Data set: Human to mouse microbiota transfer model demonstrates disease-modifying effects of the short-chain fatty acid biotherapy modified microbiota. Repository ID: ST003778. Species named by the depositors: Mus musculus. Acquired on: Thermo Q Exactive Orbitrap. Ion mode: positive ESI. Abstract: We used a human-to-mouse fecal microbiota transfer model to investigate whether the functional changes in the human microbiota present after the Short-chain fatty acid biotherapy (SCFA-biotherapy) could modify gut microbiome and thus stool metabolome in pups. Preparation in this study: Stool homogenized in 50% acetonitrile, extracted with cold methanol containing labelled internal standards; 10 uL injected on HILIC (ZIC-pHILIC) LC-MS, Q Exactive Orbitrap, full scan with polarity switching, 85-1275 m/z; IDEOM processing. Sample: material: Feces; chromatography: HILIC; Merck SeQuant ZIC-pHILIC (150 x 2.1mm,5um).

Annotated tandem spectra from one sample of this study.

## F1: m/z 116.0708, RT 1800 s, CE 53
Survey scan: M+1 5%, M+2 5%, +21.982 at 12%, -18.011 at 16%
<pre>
	116.0708   36 C5H10NO2+ precursor
	100.0395   24 C4H6NO2+
	99.0441   7 C5H7O2+
	98.0602   10 C5H8NO+
	75.0555   10
	75.0013   9
	74.0602   5 C3H8NO+
	73.0760   6
	72.0809   13 C4H10N+
	72.0447   20 C3H6NO+
	71.0491   8 C4H7O+
	70.0653   100 C4H8N+
	60.0447   10 C2H6NO+
	59.0495   19 C3H7O+
</pre>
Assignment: The ion is C5H10NO2+.
Chance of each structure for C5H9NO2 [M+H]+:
Proline, O=C(O)C1CCCN1 (0.22)
other (0.78)

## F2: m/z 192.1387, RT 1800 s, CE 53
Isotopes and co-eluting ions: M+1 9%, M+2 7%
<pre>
	192.1388   100 C12H18NO+ precursor
	176.0710   14
	146.0602   12
	133.0652   55 C9H9O+
	119.0494   15 C8H7O+
	108.9042   10
	107.9671   23
	105.0702   44 C8H9+
	103.0544   12 C8H7+
	95.0491   8 C6H7O+
	91.0543   13 C7H7+
	79.0543   14 C6H7+
	59.0494   16 C3H7O+
	58.0654   16 C3H8N+
</pre>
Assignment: The ion is C12H18NO+.

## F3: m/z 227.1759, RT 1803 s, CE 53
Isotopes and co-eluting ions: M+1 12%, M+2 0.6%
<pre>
	227.1758   59 C12H23N2O2+ precursor
	213.1783   4
	209.1653   22 C12H21N2O+
	101.1154   6
	100.1122   100 C6H14N+
	83.0856   6 C6H11+
	55.0545   5 C4H7+
</pre>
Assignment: The ion is C12H23N2O2+.

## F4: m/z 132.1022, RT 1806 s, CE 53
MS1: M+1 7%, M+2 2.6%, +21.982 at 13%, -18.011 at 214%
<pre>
	121.9663   16
	114.0915   12 C6H12NO+
	109.9491   20
	107.9508   29
	91.9383   10
	89.9400   9
	86.0966   100 C5H12N+
	86.0599   13 C4H8NO+
	73.0648   10 C4H9O+
	72.0808   8 C4H10N+
	72.0444   12 C3H6NO+
	70.0650   12 C4H8N+
	64.9273   15
	62.9293   32
</pre>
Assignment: The ion is C6H14NO2+.
Chance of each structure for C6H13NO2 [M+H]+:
Isoleucine, CCC(C)C(N)C(=O)O (0.13)
other (0.87)

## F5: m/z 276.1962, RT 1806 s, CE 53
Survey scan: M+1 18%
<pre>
	276.1964   40 C17H26NO2+ precursor
	235.1892   16
	234.1856   100 C15H24NO+
	233.1905   14 C16H25O+
	220.1335   11 C13H18NO2+
	217.1591   9 C15H21O+
	203.1075   9 C13H15O2+
	177.1279   11 C12H17O+
	162.1000   4
	161.0964   30 C11H13O+
	128.9539   13
	105.0699   7 C8H9+
	91.0544   7 C7H7+
	57.0702   16 C4H9+
</pre>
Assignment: The ion is C17H26NO2+.
Chance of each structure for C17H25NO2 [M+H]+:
CC(C)(C)c1cc(C2CC(=O)N2)cc(C(C)(C)C)c1O (in silico) (0.10)
3-(3,5-ditert-butyl-2-hydroxyphenyl)prop-2-enamide, CC(C)(C)c1cc(C=CC(N)=O)c(O)c(C(C)(C)C)c1 (0.03)
other (0.87)

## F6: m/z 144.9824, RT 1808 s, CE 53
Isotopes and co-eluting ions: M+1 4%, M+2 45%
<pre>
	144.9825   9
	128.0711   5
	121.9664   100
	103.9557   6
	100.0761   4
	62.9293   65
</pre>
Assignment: No confident match or formula.

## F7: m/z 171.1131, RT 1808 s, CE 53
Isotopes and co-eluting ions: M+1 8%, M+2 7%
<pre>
	171.1132   100 C8H15N2O2+ precursor
	154.0978   16
	154.0863   8 C8H12NO2+
	142.0864   7 C7H12NO2+
	126.0917   12 C7H12NO+
	125.1075   43 C7H13N2+
	109.1014   37
	108.0809   7 C7H10N+
	89.0711   15 C3H9N2O+
	83.0859   9 C6H11+
	74.0714   7
	72.0446   18 C3H6NO+
	68.0497   17 C4H6N+
	67.0545   24 C5H7+
</pre>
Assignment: The ion is C8H15N2O2+.

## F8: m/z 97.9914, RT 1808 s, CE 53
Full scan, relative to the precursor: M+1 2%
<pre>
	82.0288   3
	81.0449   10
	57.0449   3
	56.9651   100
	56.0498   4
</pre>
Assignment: No annotation.

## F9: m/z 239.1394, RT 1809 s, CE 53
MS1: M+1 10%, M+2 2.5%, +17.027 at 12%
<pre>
	239.1389   100 C12H19N2O3+ precursor
	221.1288   14 C12H17N2O2+
	212.1287   12 C11H18NO3+
	194.1371   11
	193.1341   81 C11H17N2O+
	165.1386   11 C10H17N2+
	165.0548   11 C9H9O3+
	163.0757   77 C10H11O2+
	110.0602   15 C6H8NO+
	105.0337   88 C7H5O+
	95.0605   12 C5H7N2+
	95.0490   11 C6H7O+
	82.0651   11 C5H8N+
	59.0494   45 C3H7O+
</pre>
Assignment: The ion is C12H19N2O3+.

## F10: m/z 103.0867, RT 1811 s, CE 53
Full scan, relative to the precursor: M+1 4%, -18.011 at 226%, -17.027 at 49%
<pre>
	87.0442   14
	86.0964   8
	86.0601   57 C4H8NO+
	74.0964   8
	74.0602   69 C3H8NO+
	62.9817   8
	62.9294   14
	61.0398   26
	60.0447   100 C2H6NO+
	59.0607   58 C2H7N2+
	58.0655   38 C3H8N+
	57.0700   9
	57.0338   13 C3H5O+
	56.9651   12
</pre>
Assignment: Ion C4H11N2O+, likely [M+H]+ of C4H10N2O; structure open.

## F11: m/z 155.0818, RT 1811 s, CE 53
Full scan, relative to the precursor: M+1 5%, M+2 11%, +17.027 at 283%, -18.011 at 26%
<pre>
	155.0817   32 C7H11N2O2+ precursor
	138.0780   19
	138.0554   62 C7H8NO2+
	137.0713   100 C7H9N2O+
	128.1436   22
	112.0758   28 C6H10NO+
	110.0715   61
	110.0601   24 C6H8NO+
	95.0605   38 C5H7N2+
	94.0653   89 C6H8N+
	86.0965   19
	82.0652   19 C5H8N+
	67.0544   99 C5H7+
	58.0653   26 C3H8N+
</pre>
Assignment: The ion is C7H11N2O2+.

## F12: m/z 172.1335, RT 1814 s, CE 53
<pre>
	154.0977   41
	154.0862   16
	126.0915   22 C7H12NO+
	125.1076   95
	109.1014   100 C8H13+
	108.0808   16 C7H10N+
	98.0601   15 C5H8NO+
	89.0712   36
	83.0856   14 C6H11+
	72.0446   44 C3H6NO+
	70.0654   19 C4H8N+
	68.0497   40 C4H6N+
	67.0545   74 C5H7+
	57.0575   14
</pre>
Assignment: The ion is C9H18NO2+.
